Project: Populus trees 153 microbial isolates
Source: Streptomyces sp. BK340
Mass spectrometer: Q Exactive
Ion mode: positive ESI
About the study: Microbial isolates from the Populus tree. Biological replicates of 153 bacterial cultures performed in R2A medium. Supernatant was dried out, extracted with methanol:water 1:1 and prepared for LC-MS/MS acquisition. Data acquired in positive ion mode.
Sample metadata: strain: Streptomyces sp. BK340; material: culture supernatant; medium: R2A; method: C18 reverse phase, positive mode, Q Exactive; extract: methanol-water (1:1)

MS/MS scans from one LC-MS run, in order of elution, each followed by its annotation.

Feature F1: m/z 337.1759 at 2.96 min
120.081, 173 C8H10N+
144.102, 327 C7H14NO2+
166.087, 174 C9H12NO2+
178.086, 322 C10H12NO2+
216.102, 328 C13H14NO2+
217.106, 157
244.097, 175 C14H14NO3+
245.165, 150 C15H21N2O+
291.171, 1000 C16H23N2O3+
292.174, 87
Ion C17H25N2O5+, likely [M+H]+ of C17H24N2O5; structure open.

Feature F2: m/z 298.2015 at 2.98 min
102.055, 12 C4H8NO2+
149.133, 15 C11H17+
173.133, 27 C13H17+
191.143, 12 C13H19O+
220.170, 14 C14H22NO+
236.201, 26 C15H26NO+
238.180, 135 C14H24NO2+
262.180, 13 C16H24NO2+
280.191, 101 C16H26NO3+
298.201, 1000 C16H28NO4+ (precursor)
Ion C16H28NO4+, likely [M+H]+ of C16H27NO4; structure open.
Ranked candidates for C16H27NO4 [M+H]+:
COCC(=O)NCC1C=C(C)C(CC(=O)O)CC1C(C)C (0.43)
not listed (0.57)

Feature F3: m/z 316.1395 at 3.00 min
132.102, 745 C6H14NO2+
139.039, 264 C7H7O3+
167.034, 208 C8H7O4+
184.061, 356 C8H10NO4+
234.113, 85 C13H16NO3+
252.123, 1000 C13H18NO4+
253.127, 77
270.134, 354 C13H20NO5+
280.118, 81 C14H18NO5+
298.129, 167 C14H20NO6+
Ion C14H22NO7+, likely [M+H]+ of C14H21NO7; structure open. Likely class: Carboxylic acids and derivatives.

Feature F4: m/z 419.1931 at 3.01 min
120.081, 961 C8H10N+
166.086, 725 C9H12NO2+
177.103, 193 C10H13N2O+
197.092, 1000 C9H13N2O3+
201.124, 221
223.108, 242 C11H15N2O3+
243.134, 98 C11H19N2O4+
254.114, 165 C11H16N3O4+
328.166, 126 C18H22N3O3+
345.109, 436 C17H17N2O6+
Ion C20H27N4O6+, likely [M+H]+ of C20H26N4O6; structure open.

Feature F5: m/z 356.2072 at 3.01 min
142.050, 21 C6H8NO3+
173.133, 54 C13H17+
191.143, 25 C13H19O+
238.180, 278 C14H24NO2+
239.184, 23
292.191, 33 C17H26NO3+
310.201, 23 C17H28NO4+
320.186, 32 C18H26NO4+
338.196, 47 C18H28NO5+
356.207, 1000 C18H30NO6+ (precursor)
Composition C18H30NO6+; not identified further.

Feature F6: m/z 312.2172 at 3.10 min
109.101, 13 C8H13+
149.133, 17 C11H17+
163.005, 14
166.048, 27
173.133, 34
234.186, 14 C15H24NO+
252.196, 150 C15H26NO2+
253.200, 17
294.207, 95 C17H28NO3+
312.217, 1000 C17H30NO4+ (precursor)
Composition C17H30NO4+; not identified further.
Ranked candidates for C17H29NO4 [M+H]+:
COCCC(=O)NCC1C=C(C)C(CC(=O)O)CC1C(C)C (0.10)
not listed (0.90)

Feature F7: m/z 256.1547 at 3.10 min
119.086, 43 C9H11+
136.112, 104 C9H14N+
149.096, 188 C10H13O+
150.128, 99 C10H16N+
164.107, 59 C10H14NO+
178.123, 89 C11H16NO+
182.118, 161 C10H16NO2+
196.133, 140 C11H18NO2+
238.144, 400 C13H20NO3+
256.154, 1000 C13H22NO4+ (precursor)
Ion C13H22NO4+, likely [M+H]+ of C13H21NO4; structure open.

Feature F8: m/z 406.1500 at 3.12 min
120.081, 505 C8H10N+
169.086, 287 C9H13O3+
240.102, 315 C15H14NO2+
242.118, 1000 C15H16NO2+
268.097, 339 C16H14NO3+
270.098, 441 C12H16NO6+
270.113, 359 C16H16NO3+
286.108, 276 C16H16NO4+
288.108, 355 C12H18NO7+
323.197, 249
Composition C20H24NO8+; not identified further.

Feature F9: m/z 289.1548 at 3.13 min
116.107, 124 C6H14NO+
144.102, 585 C7H14NO2+
186.128, 547 C13H16N+
191.034, 154
225.102, 97 C14H13N2O+
243.149, 1000 C15H19N2O+
244.153, 124
265.002, 87
271.144, 372 C16H19N2O2+
289.155, 221 C16H21N2O3+ (precursor)
Ion C16H21N2O3+, likely [M+H]+ of C16H20N2O3; structure open.

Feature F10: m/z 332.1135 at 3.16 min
120.081, 1000 C8H10N+
139.039, 248 C7H7O3+
166.086, 160 C9H12NO2+
167.034, 79 C8H7O4+
178.086, 64 C10H12NO2+
235.108, 84
240.102, 97 C15H14NO2+
267.035, 102
268.097, 142 C16H14NO3+
286.108, 173 C16H16NO4+
Ion C17H18NO6+, likely [M+H]+ of C17H17NO6; structure open.

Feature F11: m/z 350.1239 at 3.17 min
120.081, 1000 C8H10N+
121.084, 53
139.039, 134 C7H7O3+
166.087, 233 C9H12NO2+
167.034, 68 C8H7O4+
192.102, 42 C11H14NO2+
268.097, 82 C16H14NO3+
286.108, 149 C16H16NO4+
304.118, 138 C16H18NO5+
305.186, 36
Ion C17H20NO7+, likely [M+H]+ of C17H19NO7; structure open.

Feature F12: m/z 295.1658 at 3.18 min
120.081, 18
123.081, 25
163.087, 26
204.090, 19
222.113, 15
237.110, 19
277.155, 1000 C15H21N2O3+
278.102, 13
278.158, 82
295.165, 346 C15H23N2O4+ (precursor)
Tentative composition C15H23N2O4+.
Ranked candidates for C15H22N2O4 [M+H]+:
O=C1C=CC(O)C2C3CCC[N+]4([O-])CCCC(O)(CN12)C34 (0.17)
not listed (0.83)

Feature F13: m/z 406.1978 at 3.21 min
120.081, 695 C8H10N+
156.102, 221 C8H14NO2+
166.086, 381 C9H12NO2+
169.134, 235 C9H17N2O+
197.129, 191 C10H17N2O2+
213.124, 1000 C10H17N2O3+
241.118, 279 C11H17N2O4+
249.124, 511 C13H17N2O3+
293.113, 241 C14H17N2O5+
360.192, 354 C19H26N3O4+
Ion C20H28N3O6+, likely [M+H]+ of C20H27N3O6; structure open.

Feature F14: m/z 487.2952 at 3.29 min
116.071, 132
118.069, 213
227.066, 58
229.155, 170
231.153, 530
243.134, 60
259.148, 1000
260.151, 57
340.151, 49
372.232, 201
Unassigned.

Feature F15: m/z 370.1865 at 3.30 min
204.138, 62 C13H18NO+
222.149, 211 C13H20NO2+
240.160, 80 C13H22NO3+
246.149, 42 C15H20NO2+
264.160, 52 C15H22NO3+
280.191, 127 C16H26NO3+
282.170, 136 C15H24NO4+
325.156, 37
352.176, 89 C18H26NO6+
370.186, 1000 C18H28NO7+ (precursor)
Ion C18H28NO7+, likely [M+H]+ of C18H27NO7; structure open.

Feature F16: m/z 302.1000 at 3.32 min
137.021, 19
142.063, 53 C8H9NNa+
155.032, 240 C5H8NaO4+
188.068, 504 C9H11NNaO2+
189.072, 22
201.124, 34
256.064, 30
257.128, 19
262.142, 87
302.100, 1000 C14H17NNaO5+ (precursor)
Ion C14H17NNaO5+, likely [M+Na]+ of C14H17NO5; structure open.
Ranked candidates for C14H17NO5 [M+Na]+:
5-[[(1S)-1-carboxy-2-phenylethyl]amino]-5-oxopentanoic acid, O=C(O)CCCC(=O)NC(Cc1ccccc1)C(=O)O (0.18)
not listed (0.82)

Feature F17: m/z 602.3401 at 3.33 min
165.102, 57 C9H13N2O+
201.124, 1000
202.127, 54
242.103, 95 C11H16NO5+
243.134, 860 C11H19N2O4+
244.138, 53
360.213, 385 C16H30N3O6+
361.217, 44
401.240, 49 C18H33N4O6+
443.250, 48 C20H35N4O7+
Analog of MFO-1 (CC(=O)N(O)CCCCCN=C(O)CCC(=O)N(O)CCCCCN=C(O)CCC(=O)N(O)CCCCC(=O)O); mass difference +26.0157, +C2H2. Likely C27H47N5O10, observed as [M+H]+. The formula is firmer than the structure.

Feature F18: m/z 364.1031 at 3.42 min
120.081, 1000 C8H10N+
166.086, 587 C9H12NO2+
210.092, 366 C14H12NO+
238.087, 419 C15H12NO2+
254.082, 515 C15H12NO3+
256.097, 974 C15H14NO3+
272.092, 737 C15H14NO4+
284.092, 478 C16H14NO4+
300.087, 937 C16H14NO5+
318.098, 750 C16H16NO6+
Composition C17H18NO8+; not identified further.

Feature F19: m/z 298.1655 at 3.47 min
120.081, 123 C8H10N+
178.086, 55 C10H12NO2+
202.123, 70 C13H16NO+
220.133, 71 C13H18NO2+
227.082, 31
236.165, 20
262.144, 33 C15H20NO3+
280.155, 755 C15H22NO4+
281.158, 57
298.165, 1000 C15H24NO5+ (precursor)
Tentative composition C15H24NO5+.
Ranked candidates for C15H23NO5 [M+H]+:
CC1CCC2C(C)C(=O)N(O)C3OC4(C)CCC1C23OO4 (0.17)
not listed (0.83)

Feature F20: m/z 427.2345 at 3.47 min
144.081, 1000 C10H10N+
171.092, 363 C11H11N2+
199.087, 484 C12H11N2O+
227.082, 154 C13H11N2O2+
240.150, 333 C15H18N3+
268.145, 344 C16H18N3O+
296.140, 625 C17H18N3O2+
313.155, 369 C18H21N2O3+
330.181, 441 C18H24N3O3+
427.234, 189 C23H31N4O4+ (precursor)
Ion C23H31N4O4+, likely [M+H]+ of C23H30N4O4; structure open.

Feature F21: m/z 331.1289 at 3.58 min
128.107, 99 C7H14NO+
132.102, 261
156.102, 70 C8H14NO2+
172.097, 40 C8H14NO3+
198.091, 159 C13H12NO+
216.102, 1000 C13H14NO2+
217.106, 89
285.123, 35
303.134, 38
331.130, 52 C17H19N2O5+ (precursor)
Ion C17H19N2O5+, likely [M+H]+ of C17H18N2O5; structure open.

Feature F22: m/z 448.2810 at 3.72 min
120.081, 46 C8H10N+
153.066, 154 C7H9N2O2+
209.129, 1000 C11H17N2O2+
210.132, 52
211.144, 55 C11H19N2O2+
289.155, 36
290.186, 34
430.270, 315 C24H36N3O4+
431.274, 58
448.281, 694 C24H38N3O5+ (precursor)
Formula only (level 4): C24H37N3O5, [M+H]+.

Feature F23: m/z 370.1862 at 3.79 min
154.123, 47 C9H16NO+
204.139, 100 C13H18NO+
222.149, 284 C13H20NO2+
246.149, 42 C15H20NO2+
262.180, 198 C16H24NO2+
280.191, 484 C16H26NO3+
281.194, 59
282.170, 127 C15H24NO4+
352.176, 69 C18H26NO6+
370.186, 1000 C18H28NO7+ (precursor)
Ion C18H28NO7+, likely [M+H]+ of C18H27NO7; structure open.

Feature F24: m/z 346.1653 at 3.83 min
103.039, 138 C4H7O3+
240.138, 180 C16H18NO+
244.133, 243 C15H18NO2+
256.133, 1000 C16H18NO2+
268.133, 916 C17H18NO2+
282.149, 315 C18H20NO2+
286.144, 601 C17H20NO3+
300.159, 229 C18H22NO3+
310.144, 193 C19H20NO3+
346.166, 347 C19H24NO5+ (precursor)
Ion C19H24NO5+, likely [M+H]+ of C19H23NO5; structure open.

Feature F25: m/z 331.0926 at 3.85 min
229.061, 157 C12H9N2O3+
257.056, 1000 C13H9N2O4+
257.091, 21
258.060, 81
267.077, 57 C15H11N2O3+
285.087, 143 C15H13N2O4+
295.072, 117 C16H11N2O4+
313.082, 429 C16H13N2O5+
314.086, 47
331.093, 895 C16H15N2O6+ (precursor)
Ion C16H15N2O6+, likely [M+H]+ of C16H14N2O6; structure open.

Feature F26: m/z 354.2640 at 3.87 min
107.086, 12 C8H11+
109.101, 9 C8H13+
149.133, 10 C11H17+
162.092, 91 C10H12NO+
173.133, 23 C13H17+
208.097, 14
294.243, 175 C18H32NO2+
295.247, 17
336.254, 45 C20H34NO3+
354.264, 1000 C20H36NO4+ (precursor)
Composition C20H36NO4+; not identified further.

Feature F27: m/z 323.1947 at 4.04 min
120.081, 30 C8H10N+
121.084, 18
154.084, 113 C6H13NNaO2+
193.097, 14
196.095, 41 C8H15NNaO3+
209.079, 12
210.110, 611 C9H17NNaO3+
211.114, 34
277.155, 13
323.194, 1000 C15H28N2NaO4+ (precursor)
Ion C15H28N2NaO4+, likely [M+Na]+ of C15H28N2O4; structure open.

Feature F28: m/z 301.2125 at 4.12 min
132.102, 254 C6H14NO2+
142.123, 1000 C8H16NO+
143.126, 48
170.118, 377 C9H16NO2+
171.121, 18
256.097, 50
Ion C15H29N2O4+, likely [M+H]+ of C15H28N2O4; structure open.

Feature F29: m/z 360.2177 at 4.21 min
121.028, 20
200.128, 27
201.102, 17
206.154, 64 C13H20NO+
207.138, 14
224.165, 809 C13H22NO2+
225.169, 62
297.185, 25
342.207, 15
360.217, 1000 C21H30NO4+ (precursor)
Tentative composition C21H30NO4+.

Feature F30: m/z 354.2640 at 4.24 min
107.085, 9 C8H11+
109.101, 8 C8H13+
149.133, 13 C11H17+
173.133, 23 C13H17+
191.143, 10 C13H19O+
276.232, 7
294.243, 186 C18H32NO2+
295.246, 19
336.253, 48 C20H34NO3+
354.264, 1000 C20H36NO4+ (precursor)
Composition C20H36NO4+; not identified further.

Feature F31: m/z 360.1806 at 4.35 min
188.050, 385
206.060, 310
258.149, 318 C16H20NO2+
270.149, 931 C17H20NO2+
282.149, 905 C18H20NO2+
292.092, 214
296.165, 394 C19H22NO2+
300.160, 1000 C18H22NO3+
314.176, 242 C19H24NO3+
360.181, 458 C20H26NO5+ (precursor)
Ion C20H26NO5+, likely [M+H]+ of C20H25NO5; structure open.

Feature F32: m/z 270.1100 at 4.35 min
113.060, 18
121.101, 14
123.081, 18
188.068, 835 C9H11NNaO2+
189.072, 41
190.031, 17
230.063, 20
234.149, 39
252.100, 14
270.110, 1000 C14H17NNaO3+ (precursor)
Ion C14H17NNaO3+, likely [M+Na]+ of C14H17NO3; structure open.
Ranked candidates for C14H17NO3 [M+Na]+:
2-(3-methylbut-2-enoylamino)-3-phenylpropanoic acid, CC(C)=CC(=O)NC(Cc1ccccc1)C(=O)O (0.33)
2-(pent-2-enoylamino)-3-phenylpropanoic acid, CCC=CC(=O)NC(Cc1ccccc1)C(=O)O (in silico) (0.06)
not listed (0.61)

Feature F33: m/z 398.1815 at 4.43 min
204.139, 160 C13H18NO+
222.149, 459 C13H20NO2+
240.160, 104 C13H22NO3+
264.160, 91 C15H22NO3+
280.191, 73 C16H26NO3+
310.165, 276 C16H24NO5+
352.176, 517 C18H26NO6+
353.179, 75
380.171, 99 C19H26NO7+
398.181, 1000 C19H28NO8+ (precursor)
Composition C19H28NO8+; not identified further.

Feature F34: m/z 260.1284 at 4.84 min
118.065, 1000 C8H8N+
119.069, 43
146.060, 243 C9H8NO+
154.942, 12
172.952, 30
188.071, 27
195.968, 20
201.123, 15
242.118, 148 C15H16NO2+
243.121, 14
Ion C15H18NO3+, likely [M+H]+ of C15H17NO3; structure open.

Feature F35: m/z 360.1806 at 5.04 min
103.039, 211 C4H7O3+
254.154, 195 C17H20NO+
258.149, 397 C16H20NO2+
270.149, 1000 C17H20NO2+
282.149, 946 C18H20NO2+
296.165, 373 C19H22NO2+
300.160, 876 C18H22NO3+
314.175, 302 C19H24NO3+
324.160, 205 C20H22NO3+
360.181, 477 C20H26NO5+ (precursor)
Ion C20H26NO5+, likely [M+H]+ of C20H25NO5; structure open.

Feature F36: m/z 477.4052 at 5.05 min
113.060, 12
123.080, 18
137.096, 11
319.166, 46
424.358, 12
441.384, 141 C29H49N2O+
442.389, 30
459.395, 556 C29H51N2O2+
460.399, 92
477.406, 1000 C29H53N2O3+ (precursor)
Composition C29H53N2O3+; not identified further.
Ranked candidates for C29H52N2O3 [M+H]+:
Xestospongin b, CC1CN2CCCC3CCCCCCC4CCN5CCCC(O)(CCCCCCC1OC32)C5O4 (0.13)
[O-][N+]12CCCC3(O)CCCCCCC4CCCN5CCCC(CCCCCCC(CC1)OC32)C45 (in silico) (0.03)
not listed (0.84)

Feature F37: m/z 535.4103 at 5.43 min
120.045, 44 C7H6NO+
161.129, 175 C7H17N2O2+
339.269, 60
457.379, 88 C29H49N2O2+
475.390, 34
499.390, 1000 C31H51N2O3+
500.393, 253
517.401, 239 C31H53N2O4+
518.403, 56
535.410, 61 C31H55N2O5+ (precursor)
Ion C31H55N2O5+, likely [M+H]+ of C31H54N2O5; structure open.
Ranked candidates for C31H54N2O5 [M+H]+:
CC(=O)N(O)CCCCCNC(=O)CCC(C)C1CCC2C3C(O)CC4CC(O)CCC4(C)C3CCC12C (in silico) (0.06)
CC(=O)N(O)CCCCCNC(=O)CCC(C)C1CCC2C3CCC4CC(O)CCC4(C)C3CC(O)C12C (in silico) (0.05)
not listed (0.89)

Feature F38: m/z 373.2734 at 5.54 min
123.080, 131 C8H11O+
135.117, 68 C10H15+
147.117, 100 C11H15+
159.117, 192 C12H15+
161.133, 130 C12H17+
207.138, 77 C13H19O2+
337.253, 238 C24H33O+
355.263, 1000 C24H35O2+
356.266, 123
373.274, 157 C24H37O3+ (precursor)
Composition C24H37O3+; not identified further.
